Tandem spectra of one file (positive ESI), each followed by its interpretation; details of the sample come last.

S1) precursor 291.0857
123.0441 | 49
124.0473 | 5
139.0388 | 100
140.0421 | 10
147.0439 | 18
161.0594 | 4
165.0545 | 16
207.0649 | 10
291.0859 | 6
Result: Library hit: epicatechin; C15H14O6; [M+H]+; Oc1cc(O)c2c(c1)OC(c1ccc(O)c(O)c1)C(O)C2. Ambiguous: 3`,4,4`,5,7-Pentahydroxyflavan (Oc1cc(O)c2c(c1)OC(c1ccc(O)c(O)c1)CC2O) fits too. Class: Flavonoids. Eluted at 1.6 min.
Annotated peaks: m/z 123.0441 C7H7O2+; m/z 139.0388 C7H7O3+; m/z 147.0439 C9H7O2+; m/z 161.0594 C10H9O2+; m/z 165.0545 C9H9O3+; m/z 207.0649 C11H11O4+ (loss of C4H4O2); m/z 291.0859 precursor

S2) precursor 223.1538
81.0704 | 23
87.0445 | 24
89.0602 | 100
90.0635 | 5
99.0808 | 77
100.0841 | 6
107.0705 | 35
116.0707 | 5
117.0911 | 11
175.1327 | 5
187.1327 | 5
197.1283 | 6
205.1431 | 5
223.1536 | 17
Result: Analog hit: 2,2'-(Oxydimethanediyl)bis(2-ethylpropane-1,3-diol) | CCC(CO)(CO)COCC(CC)(CO)CO | [M+H]+ | delta -28.0313 | -C2H4. (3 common, 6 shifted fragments) That gives C10H22O5 ([M+H]+). The link is tentative. Eluted at 1.6 min.
Annotated peaks: m/z 81.0704 C6H9+; m/z 87.0445 C4H7O2+; m/z 89.0602 C4H9O2+; m/z 99.0808 C6H11O+; m/z 107.0705 C4H11O3+; m/z 117.0911 C6H13O2+; m/z 175.1327 C9H19O3+ (loss of CH4O2); m/z 205.1431 C10H21O4+ (loss of H2O); m/z 223.1536 precursor

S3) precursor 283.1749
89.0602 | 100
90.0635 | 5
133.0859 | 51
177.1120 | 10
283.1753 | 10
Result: [M+H]+ of Hexaethylene glycol (C12H26O7); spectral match. OCCOCCOCCOCCOCCOCCO. Belongs to Organooxygen compounds. Eluted at 1.6 min.
Annotated peaks: m/z 89.0602 C4H9O2+ (piece *CCOCCO); m/z 177.1120 C8H17O4+ (piece *CCOCCOCCOCCO); m/z 283.1753 precursor

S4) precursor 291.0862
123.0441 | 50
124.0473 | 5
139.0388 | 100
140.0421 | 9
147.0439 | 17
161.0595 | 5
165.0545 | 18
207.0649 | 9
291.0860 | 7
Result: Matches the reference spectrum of epicatechin. Formula C15H14O6, ion [M+H]+, structure Oc1cc(O)c2c(c1)OC(c1ccc(O)c(O)c1)C(O)C2. Alternative with the same formula: 3`,4,4`,5,7-Pentahydroxyflavan (Oc1cc(O)c2c(c1)OC(c1ccc(O)c(O)c1)CC2O). (Flavonoids). Eluted at 1.7 min.
Annotated peaks: m/z 123.0441 C7H7O2+; m/z 139.0388 C7H7O3+; m/z 147.0439 C9H7O2+; m/z 161.0595 C10H9O2+; m/z 165.0545 C9H9O3+; m/z 207.0649 C11H11O4+ (loss of C4H4O2); m/z 291.0860 precursor

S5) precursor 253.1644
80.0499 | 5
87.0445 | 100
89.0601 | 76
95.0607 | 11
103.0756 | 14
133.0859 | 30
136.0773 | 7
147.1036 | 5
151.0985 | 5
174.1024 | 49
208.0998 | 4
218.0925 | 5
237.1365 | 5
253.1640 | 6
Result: Ion C11H25O6+, likely [M+H]+ of C11H24O6; structure open. Likely class: Organooxygen compounds. (p = 0.99). Eluted at 1.7 min.
Annotated peaks: m/z 87.0445 C4H7O2+; m/z 89.0601 C4H9O2+; m/z 103.0756 C5H11O2+; m/z 253.1640 precursor

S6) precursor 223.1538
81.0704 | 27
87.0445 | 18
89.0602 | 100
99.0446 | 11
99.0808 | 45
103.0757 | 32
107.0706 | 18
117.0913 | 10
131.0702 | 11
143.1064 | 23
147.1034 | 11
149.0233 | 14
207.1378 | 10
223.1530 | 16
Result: The ion is C10H23O5+. (p = 1.00). Eluted at 1.7 min.
Annotated peaks: m/z 81.0704 C6H9+; m/z 87.0445 C4H7O2+; m/z 89.0602 C4H9O2+; m/z 99.0446 C5H7O2+; m/z 99.0808 C6H11O+; m/z 103.0757 C5H11O2+; m/z 107.0706 C4H11O3+; m/z 117.0913 C6H13O2+; m/z 143.1064 C8H15O2+ (loss of C2H8O3); m/z 223.1530 precursor

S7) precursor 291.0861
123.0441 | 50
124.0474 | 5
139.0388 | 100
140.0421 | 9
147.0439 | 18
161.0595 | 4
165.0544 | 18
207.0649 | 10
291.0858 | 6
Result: C15H14O6, seen as [M+H]+. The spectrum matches epicatechin, Oc1cc(O)c2c(c1)OC(c1ccc(O)c(O)c1)C(O)C2 (MSI level 2). Ambiguous: 3`,4,4`,5,7-Pentahydroxyflavan (Oc1cc(O)c2c(c1)OC(c1ccc(O)c(O)c1)CC2O) fits too. Eluted at 1.8 min.
Annotated peaks: m/z 123.0441 C7H7O2+; m/z 139.0388 C7H7O3+; m/z 147.0439 C9H7O2+; m/z 161.0595 C10H9O2+; m/z 165.0544 C9H9O3+; m/z 207.0649 C11H11O4+ (loss of C4H4O2); m/z 291.0858 precursor

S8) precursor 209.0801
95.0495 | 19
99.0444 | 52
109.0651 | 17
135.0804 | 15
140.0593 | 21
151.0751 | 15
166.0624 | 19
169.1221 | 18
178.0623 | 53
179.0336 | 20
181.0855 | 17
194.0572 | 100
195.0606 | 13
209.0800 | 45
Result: The ion is C11H13O4+. (p = 0.99). Eluted at 1.8 min.
Annotated peaks: m/z 95.0495 C6H7O+; m/z 99.0444 C5H7O2+; m/z 109.0651 C7H9O+; m/z 135.0804 C9H11O+ (loss of C2H2O3); m/z 151.0751 C9H11O2+ (loss of C2H2O2); m/z 166.0624 C9H10O3+•; m/z 178.0623 C10H10O3+•; m/z 179.0336 C9H7O4+ (loss of C2H6); m/z 181.0855 C10H13O3+ (loss of CO); m/z 194.0572 C10H10O4+•; m/z 209.0800 precursor

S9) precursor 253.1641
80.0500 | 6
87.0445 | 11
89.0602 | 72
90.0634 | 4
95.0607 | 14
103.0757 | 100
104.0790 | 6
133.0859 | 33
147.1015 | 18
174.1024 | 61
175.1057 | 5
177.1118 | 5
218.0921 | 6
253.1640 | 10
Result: Ion C11H25O6+, likely [M+H]+ of C11H24O6; structure open. Likely class: Organooxygen compounds. (p = 0.96). Eluted at 1.8 min.
Annotated peaks: m/z 87.0445 C4H7O2+; m/z 89.0602 C4H9O2+; m/z 103.0757 C5H11O2+; m/z 147.1015 C7H15O3+; m/z 177.1118 C8H17O4+ (loss of C3H8O2); m/z 253.1640 precursor

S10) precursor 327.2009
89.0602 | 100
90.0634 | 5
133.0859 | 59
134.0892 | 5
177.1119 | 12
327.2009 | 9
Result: The ion is C14H31O8+. (p = 1.00). Eluted at 1.8 min.
Annotated peaks: m/z 89.0602 C4H9O2+; m/z 177.1119 C8H17O4+; m/z 327.2009 precursor

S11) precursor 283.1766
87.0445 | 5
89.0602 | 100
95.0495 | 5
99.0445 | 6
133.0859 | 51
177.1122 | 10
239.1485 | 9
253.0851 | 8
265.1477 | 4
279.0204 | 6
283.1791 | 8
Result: C12H26O7, [M+H]+: Hexaethylene glycol or an isomer (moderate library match). OCCOCCOCCOCCOCCOCCO. Class: Organic oxygen compounds > Organooxygen compounds. Eluted at 1.8 min.
Annotated peaks: m/z 87.0445 C4H7O2+; m/z 89.0602 C4H9O2+; m/z 177.1122 C8H17O4+; m/z 239.1485 C10H23O6+ (loss of C2H4O)

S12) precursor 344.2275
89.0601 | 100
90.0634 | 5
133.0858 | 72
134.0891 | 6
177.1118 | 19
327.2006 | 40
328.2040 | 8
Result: heptaethylene glycol, OCCOCCOCCOCCOCCOCCOCCO; C14H30O8, [M+NH4]+. No standard was run. Likely class: Organooxygen compounds. (p = 0.96). Eluted at 1.8 min.
Candidates for C14H30O8 [M+NH4]+, with the chance of each: heptaethylene glycol, OCCOCCOCCOCCOCCOCCOCCO (0.96); none of these (0.04)
Annotated peaks: m/z 89.0601 C4H9O2+ (piece *CCOCCO); m/z 177.1118 C8H17O4+ (piece *CCOCCOCCOCCO); m/z 327.2006 C14H31O8+ (loss of NH3)

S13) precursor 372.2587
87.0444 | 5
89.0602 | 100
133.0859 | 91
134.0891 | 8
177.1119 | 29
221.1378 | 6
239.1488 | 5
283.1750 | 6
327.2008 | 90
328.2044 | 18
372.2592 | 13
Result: Ion C16H38NO8+, likely [M+NH4]+ of C16H34O8; structure open. Likely class: Organooxygen compounds. (p = 0.94). Eluted at 1.9 min.
Candidates for C16H34O8 [M+NH4]+, with the chance of each: CCOCCOCCOCCOCCOCCOCCOCCO (0.20); none of these (0.80)
Annotated peaks: m/z 87.0444 C4H7O2+; m/z 89.0602 C4H9O2+; m/z 177.1119 C8H17O4+; m/z 239.1488 C10H23O6+; m/z 283.1750 C12H27O7+ (loss of C4H11NO); m/z 327.2008 C14H31O8+ (loss of C2H7N); m/z 372.2592 precursor

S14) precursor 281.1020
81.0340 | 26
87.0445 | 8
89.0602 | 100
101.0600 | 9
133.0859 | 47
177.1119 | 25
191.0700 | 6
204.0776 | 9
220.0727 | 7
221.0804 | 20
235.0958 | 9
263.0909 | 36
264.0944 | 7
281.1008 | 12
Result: The ion is C14H17O6+. (p = 0.99). Eluted at 1.9 min.
Annotated peaks: m/z 81.0340 C5H5O+; m/z 87.0445 C4H7O2+; m/z 89.0602 C4H9O2+; m/z 101.0600 C5H9O2+; m/z 191.0700 C11H11O3+ (loss of C3H6O3); m/z 221.0804 C12H13O4+ (loss of C2H4O2); m/z 235.0958 C13H15O4+ (loss of CH2O2); m/z 263.0909 C14H15O5+ (loss of H2O); m/z 281.1008 precursor

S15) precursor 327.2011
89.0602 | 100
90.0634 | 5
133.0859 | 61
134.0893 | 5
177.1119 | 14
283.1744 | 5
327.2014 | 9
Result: The ion is C14H31O8+. Likely class: Organooxygen compounds. (p = 1.00). Eluted at 1.9 min.
Annotated peaks: m/z 89.0602 C4H9O2+; m/z 177.1119 C8H17O4+; m/z 283.1744 C12H27O7+ (loss of C2H4O); m/z 327.2014 precursor

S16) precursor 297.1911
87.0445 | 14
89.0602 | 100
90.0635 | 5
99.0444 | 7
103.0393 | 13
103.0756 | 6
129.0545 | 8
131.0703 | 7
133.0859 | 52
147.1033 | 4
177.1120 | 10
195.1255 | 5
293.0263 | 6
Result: The ion is C13H29O7+. Likely class: Organooxygen compounds. (p = 1.00). Eluted at 1.9 min.
Annotated peaks: m/z 87.0445 C4H7O2+; m/z 89.0602 C4H9O2+; m/z 99.0444 C5H7O2+; m/z 103.0393 C4H7O3+; m/z 103.0756 C5H11O2+; m/z 129.0545 C6H9O3+; m/z 131.0703 C6H11O3+; m/z 177.1120 C8H17O4+

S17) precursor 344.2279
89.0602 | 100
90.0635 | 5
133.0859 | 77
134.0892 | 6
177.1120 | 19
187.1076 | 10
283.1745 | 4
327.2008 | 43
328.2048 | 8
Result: heptaethylene glycol, OCCOCCOCCOCCOCCOCCOCCO; C14H30O8, [M+NH4]+. No standard was run. Likely class: Organooxygen compounds. (p = 0.96). Eluted at 1.9 min.
Candidates for C14H30O8 [M+NH4]+, with the chance of each: heptaethylene glycol, OCCOCCOCCOCCOCCOCCOCCO (0.96); none of these (0.04)
Annotated peaks: m/z 89.0602 C4H9O2+ (piece *CCOCCO); m/z 177.1120 C8H17O4+ (piece *CCOCCOCCOCCO); m/z 283.1745 C12H27O7+ (piece *OCCOCCOCCOCCOCCOCCO); m/z 327.2008 C14H31O8+ (loss of NH3)

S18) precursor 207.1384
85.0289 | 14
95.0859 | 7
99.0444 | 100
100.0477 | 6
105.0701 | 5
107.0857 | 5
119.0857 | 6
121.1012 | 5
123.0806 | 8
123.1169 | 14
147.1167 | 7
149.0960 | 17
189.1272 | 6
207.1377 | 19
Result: The ion is C13H19O2+. (p = 1.00). Eluted at 1.9 min.
Annotated peaks: m/z 85.0289 C4H5O2+; m/z 95.0859 C7H11+; m/z 99.0444 C5H7O2+; m/z 105.0701 C8H9+; m/z 107.0857 C8H11+; m/z 119.0857 C9H11+ (loss of C4H8O2); m/z 121.1012 C9H13+ (loss of C4H6O2); m/z 123.0806 C8H11O+ (loss of C5H8O); m/z 123.1169 C9H15+ (loss of C4H4O2); m/z 147.1167 C11H15+ (loss of C2H4O2); m/z 149.0960 C10H13O+ (loss of C3H6O); m/z 189.1272 C13H17O+ (loss of H2O); m/z 207.1377 precursor

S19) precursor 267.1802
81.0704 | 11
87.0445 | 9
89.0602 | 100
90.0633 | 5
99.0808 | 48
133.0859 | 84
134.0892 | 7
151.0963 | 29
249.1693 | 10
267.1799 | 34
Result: The ion is C12H27O6+. (p = 1.00). Eluted at 2.0 min.
Annotated peaks: m/z 81.0704 C6H9+; m/z 87.0445 C4H7O2+; m/z 89.0602 C4H9O2+; m/z 99.0808 C6H11O+; m/z 151.0963 C6H15O4+; m/z 249.1693 C12H25O5+ (loss of H2O); m/z 267.1799 precursor

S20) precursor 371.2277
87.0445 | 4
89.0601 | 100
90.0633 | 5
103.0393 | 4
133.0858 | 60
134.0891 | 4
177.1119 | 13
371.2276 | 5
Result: The ion is C16H35O9+. Likely class: Organooxygen compounds. (p = 0.99). Eluted at 2.0 min.
Annotated peaks: m/z 87.0445 C4H7O2+; m/z 89.0601 C4H9O2+; m/z 103.0393 C4H7O3+; m/z 177.1119 C8H17O4+; m/z 371.2276 precursor

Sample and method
Listed for the study as a whole: Homo sapiens, environmental samples
Instrument: Orbitrap (Q-Exactive)
Study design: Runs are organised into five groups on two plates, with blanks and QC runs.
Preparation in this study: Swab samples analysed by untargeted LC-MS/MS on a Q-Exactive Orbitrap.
Material: swab
MassIVE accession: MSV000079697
